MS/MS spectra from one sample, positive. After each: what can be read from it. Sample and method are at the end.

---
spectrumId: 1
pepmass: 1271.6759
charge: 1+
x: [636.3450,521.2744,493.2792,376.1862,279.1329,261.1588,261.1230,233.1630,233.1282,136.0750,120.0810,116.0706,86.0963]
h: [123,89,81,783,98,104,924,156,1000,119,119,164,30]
annotation: [null,null,null,null,"C14H19N2O4+","C15H21N2O2+","C14H17N2O3+",null,"C13H17N2O2+","C8H10NO+","C8H10N+","C5H10NO2+",null]
Assignment: Ion C68H91N10O14+, likely [2M+H]+ of C34H45N5O7; structure open. Another ion of the same compound would help confirm this. RT 165 s.

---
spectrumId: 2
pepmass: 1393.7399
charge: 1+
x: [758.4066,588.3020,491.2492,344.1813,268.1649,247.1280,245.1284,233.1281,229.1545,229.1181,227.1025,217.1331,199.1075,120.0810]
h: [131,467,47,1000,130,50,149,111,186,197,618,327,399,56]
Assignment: Unknown. RT 165 s.

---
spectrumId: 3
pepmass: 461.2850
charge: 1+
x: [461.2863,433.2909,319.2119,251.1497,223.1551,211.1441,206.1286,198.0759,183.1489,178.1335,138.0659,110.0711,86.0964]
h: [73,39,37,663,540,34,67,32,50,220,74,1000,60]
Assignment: Not annotated. RT 167 s.

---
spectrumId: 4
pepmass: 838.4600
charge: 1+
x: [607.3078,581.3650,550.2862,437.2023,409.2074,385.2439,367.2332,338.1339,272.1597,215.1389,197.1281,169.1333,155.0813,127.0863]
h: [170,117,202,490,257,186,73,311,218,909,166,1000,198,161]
annotation: [null,null,null,null,null,null,null,null,"C12H22N3O4+","C10H19N2O3+","C10H17N2O2+","C9H17N2O+","C7H11N2O2+","C6H11N2O+"]
Assignment: Ion C38H64N9O12+, likely [M+NH4]+ of C38H60N8O12; structure open. RT 167 s.
Chance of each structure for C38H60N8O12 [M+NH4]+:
- CC(C)CC(NC(=O)C(NC(=O)C1CCCN1C(=O)C(CCC(=O)O)NC(=O)C1CCC(=O)N1)C(C)C)C(=O)NCC(=O)N1CCCC1C(=O)NC(C(=O)O)C(C)C (in silico): 0.08
- CCC(C)C(NC(=O)C(NC(=O)C1CCCN1C(=O)C(CCC(=O)O)NC(=O)C1CCC(=O)N1)C(C)C)C(=O)NCC(=O)N1CCCC1C(=O)NC(C(=O)O)C(C)C (in silico): 0.05
- something else: 0.87

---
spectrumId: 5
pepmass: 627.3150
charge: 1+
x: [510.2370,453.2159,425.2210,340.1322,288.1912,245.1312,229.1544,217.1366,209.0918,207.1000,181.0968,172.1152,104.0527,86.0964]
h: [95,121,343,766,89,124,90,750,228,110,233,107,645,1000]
annotation: ["C23H36N5O6S+ loss of C5H11NO2","C21H33N4O5S+ loss of C7H14N2O3",null,null,"C13H26N3O4+",null,"C11H21N2O3+","C10H21N2OS+","C10H13N2O3+","C10H13N3O2+•","C9H13N2O2+","C9H18NS+","C4H10NS+","C5H12N+"]
Assignment: Ion C28H47N6O8S+, likely [M+H]+ of C28H46N6O8S; structure open. RT 169 s.

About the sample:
Organism or sample type: Bacillus cereus
Instrument: Q Exactive
Preparation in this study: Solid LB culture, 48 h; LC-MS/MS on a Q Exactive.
Medium: LB agar
Genotype: cesD mutant
Strain: AH187
Time: 48 h
Project: Baccereus
